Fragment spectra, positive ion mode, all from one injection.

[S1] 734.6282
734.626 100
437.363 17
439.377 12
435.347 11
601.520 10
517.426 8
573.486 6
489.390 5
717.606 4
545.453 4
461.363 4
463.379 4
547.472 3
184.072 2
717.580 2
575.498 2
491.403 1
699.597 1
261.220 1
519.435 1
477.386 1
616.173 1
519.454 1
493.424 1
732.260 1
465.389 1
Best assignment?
[M+NH4]+ of TG 42:3, C45H80O6 (rule-based lipid annotation). Sum composition; the individual chains are not resolved. Elutes at 9.0 min.
Fragment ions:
  m/z 734.626 precursor
  m/z 717.606 C45H81O6+ (NH3 lost)
  m/z 699.597 C45H79O5+ (H2O + NH3 lost)
  m/z 601.520 C39H69O4+
  m/z 573.486 C37H65O4+
  m/z 547.472 C35H63O4+
  m/z 545.453 C35H61O4+
  m/z 517.426 C33H57O4+
  m/z 463.379 C29H51O4+
  m/z 461.363 C29H49O4+
  m/z 439.377 C27H51O4+
  m/z 437.363 C27H49O4+
  m/z 435.347 C27H47O4+

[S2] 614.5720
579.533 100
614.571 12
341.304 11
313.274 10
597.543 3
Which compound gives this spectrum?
Best ion formula, uncertain: C37H76NO5+. Elutes at 8.5 min.
Fragment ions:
  m/z 614.571 precursor
  m/z 579.533 C37H71O4+ (H2O + NH3 lost)
  m/z 341.304 C21H41O3+
  m/z 313.274 C19H37O3+

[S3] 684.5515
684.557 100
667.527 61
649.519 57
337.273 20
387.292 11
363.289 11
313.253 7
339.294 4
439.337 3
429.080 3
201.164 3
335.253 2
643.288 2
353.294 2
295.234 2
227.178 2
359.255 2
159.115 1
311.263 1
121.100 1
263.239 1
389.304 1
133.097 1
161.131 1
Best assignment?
Best ion formula, uncertain: C43H74NO5+. Elutes at 7.4 min.
Fragment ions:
  m/z 684.557 precursor
  m/z 667.527 C43H71O5+ (NH3 lost)
  m/z 649.519 C43H69O4+ (H2O + NH3 lost)
  m/z 387.292 C25H39O3+
  m/z 363.289 C23H39O3+
  m/z 337.273 C21H37O3+
  m/z 313.253 C22H33O+
  m/z 201.164 C15H21+

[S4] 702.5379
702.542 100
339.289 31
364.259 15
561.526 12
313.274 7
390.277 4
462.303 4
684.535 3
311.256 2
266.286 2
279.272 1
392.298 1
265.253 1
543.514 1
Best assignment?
Ion C39H77NO7P+, likely [M+H]+ of C39H76NO7P; structure open. Likely class: Glycerophospholipids. Elutes at 7.2 min.
Fragment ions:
  m/z 702.542 precursor
  m/z 684.535 C39H75NO6P+ (H2O lost)
  m/z 561.526 C37H69O3+
  m/z 390.277 C20H41NO4P+
  m/z 364.259 C18H39NO4P+
  m/z 339.289 C21H39O3+
  m/z 313.274 C19H37O3+
  m/z 266.286 C18H36N+

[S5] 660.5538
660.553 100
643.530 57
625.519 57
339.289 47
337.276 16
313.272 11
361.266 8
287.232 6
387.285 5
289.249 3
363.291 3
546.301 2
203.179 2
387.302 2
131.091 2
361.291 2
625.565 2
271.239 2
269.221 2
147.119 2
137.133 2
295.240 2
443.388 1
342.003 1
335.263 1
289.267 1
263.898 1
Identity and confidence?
The ion is C41H74NO5+. Likely class: Glycerolipids. Elutes at 7.6 min.
Fragment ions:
  m/z 660.553 precursor
  m/z 643.530 C41H71O5+ (NH3 lost)
  m/z 625.519 C41H69O4+ (H2O + NH3 lost)
  m/z 363.291 C23H39O3+
  m/z 339.289 C21H39O3+
  m/z 313.272 C19H37O3+

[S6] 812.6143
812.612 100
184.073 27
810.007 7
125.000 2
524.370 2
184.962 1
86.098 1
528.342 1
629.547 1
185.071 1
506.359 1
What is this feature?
Level 3: PC 38:3 | C46H86NO8P | [M+H]+. Sum composition; the individual chains are not resolved. Elutes at 7.1 min.
Fragment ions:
  m/z 812.612 precursor
  m/z 524.370 C26H55NO7P+
  m/z 184.073 C5H15NO4P+
  m/z 125.000 C2H6O4P+

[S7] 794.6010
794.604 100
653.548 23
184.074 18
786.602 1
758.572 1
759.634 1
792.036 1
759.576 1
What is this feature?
Lipid: PC O-38:5 (C46H84NO7P, [M+H]+). Elutes at 7.1 min.
Fragment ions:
  m/z 794.604 precursor
  m/z 184.074 C5H15NO4P+

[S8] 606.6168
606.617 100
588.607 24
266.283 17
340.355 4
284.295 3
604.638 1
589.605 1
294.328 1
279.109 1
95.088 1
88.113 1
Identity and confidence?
The ion is C40H80NO2+. Likely class: Sphingolipids. Elutes at 8.7 min.
Fragment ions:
  m/z 606.617 precursor
  m/z 588.607 C40H78NO+ (H2O lost)
  m/z 284.295 C18H38NO+
  m/z 266.283 C18H36N+

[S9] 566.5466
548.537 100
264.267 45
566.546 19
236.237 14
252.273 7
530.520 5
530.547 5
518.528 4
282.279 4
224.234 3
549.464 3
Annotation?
Cer 36:1;O2, C36H71NO3, [M+H]+; ceramide by its class-specific fragments. Elutes at 7.5 min.
Fragment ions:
  m/z 566.546 precursor
  m/z 548.537 C36H70NO2+ (H2O lost)
  m/z 518.528 C35H68NO+ (CH4O2 lost)
  m/z 282.279 C18H36NO+
  m/z 264.267 C18H34N+
  m/z 236.237 C16H30N+

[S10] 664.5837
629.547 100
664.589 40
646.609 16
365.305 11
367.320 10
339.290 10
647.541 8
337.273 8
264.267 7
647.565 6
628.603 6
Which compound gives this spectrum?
Best ion formula, uncertain: C41H78NO5+. Elutes at 8.2 min.
Fragment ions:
  m/z 664.589 precursor
  m/z 647.565 C41H75O5+ (NH3 lost)
  m/z 629.547 C41H73O4+ (H2O + NH3 lost)
  m/z 367.320 C23H43O3+
  m/z 365.305 C23H41O3+
  m/z 339.290 C21H39O3+
  m/z 337.273 C21H37O3+
  m/z 264.267 C18H34N+

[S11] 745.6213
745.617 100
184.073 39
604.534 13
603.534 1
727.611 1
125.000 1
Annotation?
Fragments are those of a sphingomyelin. Mass fits SM 37:1;O2, C42H85N2O6P, as [M+H]+. Elutes at 6.9 min.
Fragment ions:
  m/z 745.617 precursor
  m/z 184.073 C5H15NO4P+

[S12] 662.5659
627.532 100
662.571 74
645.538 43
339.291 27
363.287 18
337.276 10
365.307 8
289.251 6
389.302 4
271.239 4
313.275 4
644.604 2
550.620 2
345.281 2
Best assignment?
Ion C41H76NO5+, likely [M+NH4]+ of C41H72O5; structure open. Likely class: Glycerolipids. Elutes at 7.9 min.
Fragment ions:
  m/z 662.571 precursor
  m/z 627.532 C41H71O4+ (H2O + NH3 lost)
  m/z 365.307 C23H41O3+
  m/z 363.287 C23H39O3+
  m/z 339.291 C21H39O3+
  m/z 337.276 C21H37O3+
  m/z 289.251 C20H33O+

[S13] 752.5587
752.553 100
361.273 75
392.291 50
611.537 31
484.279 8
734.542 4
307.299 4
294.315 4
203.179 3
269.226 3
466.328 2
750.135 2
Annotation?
Tentative: PE O-38:5 (C43H78NO7P, [M+H]+). (ether phosphatidylethanolamine). Elutes at 7.3 min.
Fragment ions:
  m/z 752.553 precursor
  m/z 466.328 C23H49NO6P+
  m/z 392.291 C20H43NO4P+
  m/z 361.273 C23H37O3+
  m/z 307.299 C21H39O+
  m/z 294.315 C20H40N+
  m/z 269.226 C20H29+
  m/z 203.179 C15H23+

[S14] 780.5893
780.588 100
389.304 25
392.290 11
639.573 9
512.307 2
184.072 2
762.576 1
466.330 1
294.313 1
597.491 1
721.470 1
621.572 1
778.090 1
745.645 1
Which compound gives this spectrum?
The ion is C45H83NO7P+. Likely class: Glycerophospholipids. Elutes at 7.7 min.
Fragment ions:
  m/z 780.588 precursor
  m/z 762.576 C45H81NO6P+ (H2O lost)
  m/z 639.573 C43H75O3+
  m/z 392.290 C20H43NO4P+
  m/z 389.304 C25H41O3+

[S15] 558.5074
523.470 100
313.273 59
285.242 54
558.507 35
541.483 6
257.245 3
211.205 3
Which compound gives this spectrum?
[M+NH4]+ of DG 14:0_16:0, C33H64O5 (rule-based lipid annotation). Elutes at 7.4 min.
Fragment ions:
  m/z 558.507 precursor
  m/z 541.483 C33H65O5+ (NH3 lost)
  m/z 523.470 C33H63O4+ (H2O + NH3 lost)
  m/z 313.273 C19H37O3+
  m/z 285.242 C17H33O3+

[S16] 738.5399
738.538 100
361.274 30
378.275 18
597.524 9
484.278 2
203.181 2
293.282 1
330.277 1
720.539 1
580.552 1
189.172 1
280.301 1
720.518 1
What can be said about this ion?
Ion C42H77NO7P+, likely [M+H]+ of C42H76NO7P; structure open. Likely class: Glycerophospholipids. Elutes at 7.1 min.
Fragment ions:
  m/z 738.538 precursor
  m/z 597.524 C40H69O3+
  m/z 378.275 C19H41NO4P+
  m/z 361.274 C23H37O3+
  m/z 203.181 C15H23+

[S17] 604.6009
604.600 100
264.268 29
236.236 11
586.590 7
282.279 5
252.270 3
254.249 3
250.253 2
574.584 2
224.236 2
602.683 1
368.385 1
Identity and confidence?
The ion is C40H78NO2+. Likely class: Sphingolipids. Elutes at 8.5 min.
Fragment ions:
  m/z 604.600 precursor
  m/z 586.590 C40H76NO+ (H2O lost)
  m/z 282.279 C18H36NO+
  m/z 264.268 C18H34N+
  m/z 254.249 C16H32NO+
  m/z 252.270 C17H34N+
  m/z 250.253 C17H32N+
  m/z 236.236 C16H30N+
  m/z 224.236 C15H30N+

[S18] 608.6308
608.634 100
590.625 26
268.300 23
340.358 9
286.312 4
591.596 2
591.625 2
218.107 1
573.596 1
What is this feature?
Ion C40H82NO2+, likely [M+H]+ of C40H81NO2; structure open. Likely class: Fatty Acyls. Elutes at 9.0 min.
Ranked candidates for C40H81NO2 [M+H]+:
  0.30 N-[(2S,3R)-3-hydroxyoctadecan-2-yl]docosanamide, CCCCCCCCCCCCCCCCCCCCCC(=O)NC(C)C(O)CCCCCCCCCCCCCCC
  0.05 CCCCCCCCCCCCCCCCCCCCCC(=O)NC(CO)CCCCCCCCCCCCCCCC (in silico)
  0.65 something else
Fragment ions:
  m/z 608.634 precursor
  m/z 590.625 C40H80NO+ (H2O lost)
  m/z 573.596 C40H77O+ (H2O + NH3 lost)
  m/z 340.358 C22H46NO+
  m/z 286.312 C18H40NO+
  m/z 268.300 C18H38N+

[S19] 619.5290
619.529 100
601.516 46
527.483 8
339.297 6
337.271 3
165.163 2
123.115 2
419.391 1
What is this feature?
Ion C39H71O5+, likely [M+H]+ of C39H70O5; structure open. Likely class: Glycerolipids. Elutes at 7.7 min.
Fragment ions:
  m/z 619.529 precursor
  m/z 601.516 C39H69O4+ (H2O lost)
  m/z 527.483 C36H63O2+ (C3H8O3 lost)
  m/z 165.163 C12H21+

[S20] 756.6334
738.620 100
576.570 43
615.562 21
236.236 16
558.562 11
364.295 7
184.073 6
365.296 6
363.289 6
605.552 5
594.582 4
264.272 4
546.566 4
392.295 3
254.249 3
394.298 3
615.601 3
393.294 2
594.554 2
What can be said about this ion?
Ion C44H86NO8+, likely [M+H]+ of C44H85NO8; structure open. Likely class: Sphingolipids. Elutes at 7.5 min.
Fragment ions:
  m/z 738.620 C44H84NO7+ (H2O lost)
  m/z 605.552 C39H73O4+
  m/z 594.582 C38H76NO3+
  m/z 576.570 C38H74NO2+
  m/z 558.562 C38H72NO+
  m/z 363.289 C23H39O3+

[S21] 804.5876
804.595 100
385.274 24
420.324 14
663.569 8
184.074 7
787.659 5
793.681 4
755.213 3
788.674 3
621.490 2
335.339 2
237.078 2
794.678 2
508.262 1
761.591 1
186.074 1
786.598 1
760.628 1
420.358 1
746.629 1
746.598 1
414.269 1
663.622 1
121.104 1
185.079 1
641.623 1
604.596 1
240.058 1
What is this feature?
The ion is C47H83NO7P+. Likely class: Glycerophospholipids. Elutes at 7.7 min.
Fragment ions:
  m/z 804.595 precursor
  m/z 420.358 C23H51NO3P+
  m/z 184.074 C5H15NO4P+

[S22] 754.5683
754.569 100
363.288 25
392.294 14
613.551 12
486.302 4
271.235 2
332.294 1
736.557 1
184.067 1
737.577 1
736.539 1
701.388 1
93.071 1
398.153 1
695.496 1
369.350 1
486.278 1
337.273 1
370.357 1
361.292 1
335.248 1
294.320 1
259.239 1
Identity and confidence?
Level 3: C43H80NO7P | [M+H]+ | PE O-38:4 or isomer. Class: ether phosphatidylethanolamine. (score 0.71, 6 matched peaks). Elutes at 7.6 min.
Fragment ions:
  m/z 754.569 precursor
  m/z 363.288 C23H39O3+
  m/z 332.294 C22H38NO+

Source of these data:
Method: reversed phase LC-QTOF
Run type: pooled QC
Data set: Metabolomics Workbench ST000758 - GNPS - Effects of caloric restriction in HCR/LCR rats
Keywords: Metabolomics Workbench, ST000758, MS analysis
